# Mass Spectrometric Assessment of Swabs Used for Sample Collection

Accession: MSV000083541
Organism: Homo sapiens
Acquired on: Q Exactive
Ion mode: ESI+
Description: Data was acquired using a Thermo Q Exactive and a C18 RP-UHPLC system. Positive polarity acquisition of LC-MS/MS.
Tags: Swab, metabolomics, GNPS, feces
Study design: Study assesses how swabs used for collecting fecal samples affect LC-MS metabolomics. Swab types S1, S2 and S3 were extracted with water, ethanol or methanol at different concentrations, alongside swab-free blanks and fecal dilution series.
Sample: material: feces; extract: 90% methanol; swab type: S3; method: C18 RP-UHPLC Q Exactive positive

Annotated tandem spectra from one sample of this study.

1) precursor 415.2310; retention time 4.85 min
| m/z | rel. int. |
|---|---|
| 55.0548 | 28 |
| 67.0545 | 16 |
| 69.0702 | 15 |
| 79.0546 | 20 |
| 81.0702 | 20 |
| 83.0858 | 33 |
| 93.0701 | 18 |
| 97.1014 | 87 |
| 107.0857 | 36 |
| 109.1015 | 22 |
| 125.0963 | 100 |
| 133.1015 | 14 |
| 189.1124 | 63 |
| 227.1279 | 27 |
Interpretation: Ion formula C21H35O8+; adduct and structure open. Confidence 0.94.
Peaks: m/z 55.0548 C4H7+ | m/z 67.0545 C5H7+ | m/z 69.0702 C5H9+ | m/z 79.0546 C6H7+ | m/z 81.0702 C6H9+ | m/z 83.0858 C6H11+ | m/z 93.0701 C7H9+ | m/z 97.1014 C7H13+ | m/z 107.0857 C8H11+ | m/z 109.1015 C8H13+ | m/z 189.1124 C9H17O4+ | m/z 227.1279 C12H19O4+

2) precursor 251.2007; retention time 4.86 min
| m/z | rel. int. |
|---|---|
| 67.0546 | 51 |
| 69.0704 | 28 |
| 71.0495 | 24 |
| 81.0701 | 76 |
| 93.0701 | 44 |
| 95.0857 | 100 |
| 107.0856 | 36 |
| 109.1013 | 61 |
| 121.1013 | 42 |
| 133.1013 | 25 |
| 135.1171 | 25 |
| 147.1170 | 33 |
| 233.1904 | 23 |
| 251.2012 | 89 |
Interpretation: Ion formula C16H27O2+; adduct and structure open. Class: Fatty Acyls. Confidence 1.00.
Peaks: m/z 67.0546 C5H7+ | m/z 69.0704 C5H9+ | m/z 71.0495 C4H7O+ | m/z 81.0701 C6H9+ | m/z 93.0701 C7H9+ | m/z 95.0857 C7H11+ | m/z 107.0856 C8H11+ | m/z 109.1013 C8H13+ | m/z 135.1171 C10H15+ | m/z 147.1170 C11H15+ | m/z 233.1904 C16H25O+ loss of H2O | m/z 251.2012 precursor

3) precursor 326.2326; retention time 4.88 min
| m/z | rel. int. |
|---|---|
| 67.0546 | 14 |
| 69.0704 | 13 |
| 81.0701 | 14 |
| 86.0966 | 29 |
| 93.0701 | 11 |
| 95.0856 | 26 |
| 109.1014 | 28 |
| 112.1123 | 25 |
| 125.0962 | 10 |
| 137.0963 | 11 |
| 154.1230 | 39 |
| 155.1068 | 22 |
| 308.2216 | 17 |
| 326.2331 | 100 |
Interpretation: Ion formula C18H32NO4+; adduct and structure open. Confidence 0.98.
Peaks: m/z 67.0546 C5H7+ | m/z 69.0704 C5H9+ | m/z 81.0701 C6H9+ | m/z 86.0966 C5H12N+ | m/z 93.0701 C7H9+ | m/z 95.0856 C7H11+ | m/z 109.1014 C8H13+ | m/z 112.1123 C7H14N+ | m/z 137.0963 C9H13O+ | m/z 154.1230 C9H16NO+ | m/z 155.1068 C9H15O2+ | m/z 308.2216 C18H30NO3+ loss of H2O | m/z 326.2331 precursor

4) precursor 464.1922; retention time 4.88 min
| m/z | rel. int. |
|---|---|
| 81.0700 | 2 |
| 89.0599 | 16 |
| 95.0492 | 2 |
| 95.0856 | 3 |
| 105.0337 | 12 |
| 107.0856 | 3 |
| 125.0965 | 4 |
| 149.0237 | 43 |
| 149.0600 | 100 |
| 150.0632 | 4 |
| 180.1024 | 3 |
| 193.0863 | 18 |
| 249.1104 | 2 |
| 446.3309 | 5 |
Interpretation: C23H30NO9+; most likely C23H26O9 as [M+NH4]+. No structure assigned. Confidence 0.97.
Structure candidates for C23H26O9 [M+NH4]+, most likely first: O=C(OCCOCCOC(=O)c1ccccc1C(=O)OCCOCCO)c1ccccc1 (in silico) (0.23) | none of these (0.77)
Peaks: m/z 89.0599 C4H9O2+ | m/z 105.0337 C7H5O+ | m/z 149.0237 C8H5O3+ | m/z 149.0600 C9H9O2+ | m/z 193.0863 C11H13O3+

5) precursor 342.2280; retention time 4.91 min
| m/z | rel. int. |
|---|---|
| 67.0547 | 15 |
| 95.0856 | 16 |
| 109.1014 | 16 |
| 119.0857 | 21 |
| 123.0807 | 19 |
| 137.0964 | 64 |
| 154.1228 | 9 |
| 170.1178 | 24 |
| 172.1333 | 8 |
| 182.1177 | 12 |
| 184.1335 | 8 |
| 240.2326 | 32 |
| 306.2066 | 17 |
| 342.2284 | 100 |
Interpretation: Tentative composition C18H32NO5+. Confidence 0.78.
Peaks: m/z 67.0547 C5H7+ | m/z 95.0856 C7H11+ | m/z 109.1014 C8H13+ | m/z 119.0857 C9H11+ | m/z 123.0807 C8H11O+ | m/z 137.0964 C9H13O+ | m/z 154.1228 C9H16NO+ | m/z 170.1178 C9H16NO2+ | m/z 172.1333 C9H18NO2+ | m/z 182.1177 C10H16NO2+ | m/z 184.1335 C10H18NO2+ | m/z 240.2326 C15H30NO+ | m/z 306.2066 C18H28NO3+ loss of 2 H2O | m/z 342.2284 precursor

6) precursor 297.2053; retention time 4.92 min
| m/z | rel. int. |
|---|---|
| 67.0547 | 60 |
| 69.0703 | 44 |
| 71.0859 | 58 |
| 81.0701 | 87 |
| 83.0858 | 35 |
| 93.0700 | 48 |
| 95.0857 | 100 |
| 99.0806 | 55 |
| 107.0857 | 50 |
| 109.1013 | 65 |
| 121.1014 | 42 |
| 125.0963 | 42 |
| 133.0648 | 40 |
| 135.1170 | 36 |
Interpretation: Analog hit: FA 18:3;O | [M+H]+ | delta +1.9793 | +O -CH2. That gives C17H28O4 ([M+H]+). The link is tentative.
Peaks: m/z 67.0547 C5H7+ | m/z 69.0703 C5H9+ | m/z 71.0859 C5H11+ | m/z 81.0701 C6H9+ | m/z 83.0858 C6H11+ | m/z 93.0700 C7H9+ | m/z 95.0857 C7H11+ | m/z 99.0806 C6H11O+ | m/z 107.0857 C8H11+ | m/z 109.1013 C8H13+ | m/z 133.0648 C9H9O+ | m/z 135.1170 C10H15+

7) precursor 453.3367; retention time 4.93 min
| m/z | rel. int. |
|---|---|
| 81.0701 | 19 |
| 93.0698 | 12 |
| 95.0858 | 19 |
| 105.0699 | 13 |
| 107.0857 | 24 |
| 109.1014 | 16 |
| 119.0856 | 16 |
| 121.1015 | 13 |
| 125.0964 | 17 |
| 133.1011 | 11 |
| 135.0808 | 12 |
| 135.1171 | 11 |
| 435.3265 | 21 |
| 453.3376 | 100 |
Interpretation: Ion formula C30H45O3+; adduct and structure open. Confidence 1.00.
Peaks: m/z 81.0701 C6H9+ | m/z 93.0698 C7H9+ | m/z 95.0858 C7H11+ | m/z 105.0699 C8H9+ | m/z 107.0857 C8H11+ | m/z 109.1014 C8H13+ | m/z 119.0856 C9H11+ | m/z 135.0808 C9H11O+ | m/z 135.1171 C10H15+ | m/z 435.3265 C30H43O2+ loss of H2O | m/z 453.3376 precursor

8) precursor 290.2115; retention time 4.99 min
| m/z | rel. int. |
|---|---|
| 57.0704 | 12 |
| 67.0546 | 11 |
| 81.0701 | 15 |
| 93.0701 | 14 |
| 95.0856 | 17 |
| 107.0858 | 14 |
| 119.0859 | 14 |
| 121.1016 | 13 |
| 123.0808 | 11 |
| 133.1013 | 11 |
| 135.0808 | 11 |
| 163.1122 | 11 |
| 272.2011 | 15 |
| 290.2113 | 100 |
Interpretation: Ion formula C18H28NO2+; adduct and structure open. Confidence 1.00.
Peaks: m/z 57.0704 C4H9+ | m/z 67.0546 C5H7+ | m/z 81.0701 C6H9+ | m/z 93.0701 C7H9+ | m/z 95.0856 C7H11+ | m/z 107.0858 C8H11+ | m/z 119.0859 C9H11+ | m/z 123.0808 C8H11O+ | m/z 135.0808 C9H11O+ | m/z 163.1122 C11H15O+ | m/z 272.2011 C18H26NO+ loss of H2O | m/z 290.2113 precursor
